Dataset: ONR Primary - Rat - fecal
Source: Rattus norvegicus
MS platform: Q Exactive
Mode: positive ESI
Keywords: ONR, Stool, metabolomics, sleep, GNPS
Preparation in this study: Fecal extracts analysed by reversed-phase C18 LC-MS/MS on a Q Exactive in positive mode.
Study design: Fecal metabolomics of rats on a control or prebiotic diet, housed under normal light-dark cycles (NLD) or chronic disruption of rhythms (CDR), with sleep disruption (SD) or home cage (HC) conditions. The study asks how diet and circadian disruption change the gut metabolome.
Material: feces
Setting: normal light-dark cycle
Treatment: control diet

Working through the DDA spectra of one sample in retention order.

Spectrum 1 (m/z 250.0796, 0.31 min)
strong (>30%): 134.0325 [C4H5N3NaO+]
medium (5-30%): 74.0604 [C3H8NO+] 84.0810 [C5H10N+] 84.9601 104.0530 232.9285 250.0804 [C9H13N3NaO4+ (precursor)]
weak (<5%): 72.0810 110.0711 129.1021 147.0143
Call: Ion C9H13N3NaO4+, likely [M+Na]+ of C9H13N3O4; structure open.
Structure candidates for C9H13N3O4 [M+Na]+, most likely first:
- Deoxycytidine, N=c1ccn(C2CC(O)C(CO)O2)c(O)n1, p=23%
- CC1OC(n2ccc(N)nc2=O)C(O)C1O, p=4%
- none of these, p=73%

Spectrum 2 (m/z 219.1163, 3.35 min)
strong (>30%): 142.0864 [C7H12NO2+]
medium (5-30%): 71.0494 [C4H7O+] 72.0448 [C3H6NO+] 72.0810 [C4H10N+] 88.0762 [C4H10NO+] 100.0756 [C5H10NO+] 102.0378 [C4H8NS+] 132.0479 [C5H10NOS+] 149.0744 [C5H13N2OS+] 159.1169 219.1175 [C9H19N2O2S+ (precursor)]
Call: Ion C9H19N2O2S+, likely [M+H]+ of C9H18N2O2S; structure open. Likely class: Carboxylic acids and derivatives.
Structure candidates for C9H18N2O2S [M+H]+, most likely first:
- CC(C)C(=O)NCCC(=O)NCCS (in silico), p=16%
- N-[3-oxo-3-(2-sulfanylethylamino)propyl]butanamide, CCCC(=O)NCCC(=O)NCCS, p=8%
- none of these, p=76%

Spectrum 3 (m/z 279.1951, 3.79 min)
strong (>30%): 159.1170 [C12H15+] 215.1797 [C16H23+] 261.1854 [C17H25O2+]
medium (5-30%): 81.0701 [C6H9+] 95.0858 [C7H11+] 105.0699 [C8H9+] 107.0856 [C8H11+] 121.1012 [C9H13+] 133.1013 [C10H13+] 135.1168 [C10H15+] 147.1172 173.1328 [C13H17+] 179.1071 216.1831 225.1641 [C17H21+] 233.1902 [C16H25O+] 243.1747 [C17H23O+] 279.1940 [C17H27O3+ (precursor)]
Call: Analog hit: Haageanolide | C=C1C(=O)OC2C=C(C)CCC=C(C)C(O)CC12 | [M+H]+ | delta +30.0470 | +C2H6. So [M+H]+ of C17H26O3. The scaffold is a hypothesis.

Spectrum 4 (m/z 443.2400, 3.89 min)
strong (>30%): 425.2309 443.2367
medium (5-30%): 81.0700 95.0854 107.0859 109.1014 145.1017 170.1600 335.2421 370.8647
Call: Not annotated.

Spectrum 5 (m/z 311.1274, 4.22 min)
strong (>30%): 133.0649 [C9H9O+] 311.1276 [C19H19O4+ (precursor)]
medium (5-30%): 131.0492 137.0602 [C8H9O2+] 179.0705 [C10H11O3+] 233.0962 261.0901 293.1172 [C19H17O3+]
weak (<5%): 95.0858 [C7H11+] 97.1019 105.0698 [C8H9+] 107.0491 [C7H7O+] 107.0857 108.0444 147.0444 163.0752 [C10H11O2+] 275.1059 [C19H15O2+]
Call: Level 3: related to the [M+H-H2O]+ ion of Enterolactone, O=C1OCC(Cc2cccc(O)c2)C1Cc1cccc(O)c1, with +CH2O (+30.0106 Da). Ion formula C19H19O4+. The scaffold is a hypothesis.

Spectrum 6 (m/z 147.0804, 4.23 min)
strong (>30%): 147.0805 [C10H11O+ (precursor)]
medium (5-30%): 91.0544 [C7H7+] 105.0700 [C8H9+] 107.0489 [C7H7O+] 119.0856 [C9H11+] 123.9645 124.0150
weak (<5%): 55.0547 [C4H7+] 64.9276 67.0548 [C5H7+] 79.0546 105.9537 117.0692 122.0195 129.0695 132.0574 142.0263
Call: Ion formula C10H11O+; adduct and structure open.
Structure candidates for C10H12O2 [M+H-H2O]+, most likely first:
- 4-Isopropylbenzoic acid, CC(C)c1ccc(C(=O)O)cc1, p=5%
- Thymoquinone, CC1=CC(=O)C(C(C)C)=CC1=O, p=3%
- 2,4,6-trimethylbenzoic acid, Cc1cc(C)c(C(=O)O)c(C)c1, p=3%
- none of these, p=89%

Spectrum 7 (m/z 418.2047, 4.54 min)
strong (>30%): 161.0421 [C10H9S+] 201.0731 [C13H13S+] 418.2048 [C23H32NO4S+ (precursor)]
medium (5-30%): 93.0701 [C7H9+] 107.0856 [C8H11+] 109.1013 [C8H13+] 110.0603 [C6H8NO+] 121.1015 [C9H13+] 128.0707 [C6H10NO2+] 135.1166 [C10H15+] 145.1010 [C11H13+] 146.0811 [C6H12NO3+] 283.1514 [C19H23S+] 314.2103 364.2484 372.2019 382.2595 400.2691
Call: Ion formula C23H32NO4S+; adduct and structure open.

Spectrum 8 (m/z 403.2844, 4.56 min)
strong (>30%): 367.2636 [C25H35O2+] 385.2746 [C25H37O3+] 403.2853 [C25H39O4+ (precursor)]
medium (5-30%): 81.0702 [C6H9+] 93.0701 [C7H9+] 95.0859 [C7H11+] 99.0446 107.0858 [C8H11+] 119.0859 [C9H11+] 121.1018 [C9H13+] 133.1018 [C10H13+] 147.1177 [C11H15+] 159.1178 [C12H15+] 171.1171 173.1326 [C13H17+] 177.1280 227.1441 349.2550
Call: Level 3: related to the [M+H]+ ion of Carda-5,20(22)-dienolide, 3,14-dihydroxy-, (3beta,9xi)-, CC12CCC(O)CC1=CCC1C2CCC2(C)C(C3=CC(=O)OC3)CCC12O, with +C2H6 (+30.0470 Da). Likely C25H38O4, observed as [M+H]+. The formula is firmer than the structure.

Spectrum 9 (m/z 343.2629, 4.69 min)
strong (>30%): 107.0857 [C8H11+] 135.1172 [C10H15+] 147.1169 [C11H15+] 149.1324 [C11H17+] 161.1326 [C12H17+] 297.1679 343.2631 [C23H35O2+ (precursor)]
medium (5-30%): 55.0549 [C4H7+] 57.0704 [C4H9+] 81.0700 [C6H9+] 93.0699 [C7H9+] 95.0857 [C7H11+] 101.0969 [C6H13O+] 109.1014 [C8H13+] 121.1014 [C9H13+] 129.0698 [C10H9+] 177.0732 249.1640
Call: Ion formula C23H35O2+; adduct and structure open.

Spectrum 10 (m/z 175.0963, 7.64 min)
strong (>30%): 101.0598 [C5H9O2+] 111.0442 [C6H7O2+] 129.0547 [C6H9O3+] 129.0912 [C7H13O2+]
medium (5-30%): 55.0547 [C4H7+] 83.0494 [C5H7O+] 119.0860 132.0810 157.0864 [C8H13O3+] 175.0981 [C8H15O4+ (precursor)]
weak (<5%): 58.0297 96.1249 111.0805 155.1393
Call: Ion C8H15O4+, likely [M+H]+ of C8H14O4; structure open.
Structure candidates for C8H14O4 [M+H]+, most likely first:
- 6-ethoxy-6-oxohexanoic acid, CCOC(=O)CCCCC(=O)O, p=44%
- Suberic acid, O=C(O)CCCCCCC(=O)O, p=5%
- none of these, p=51%
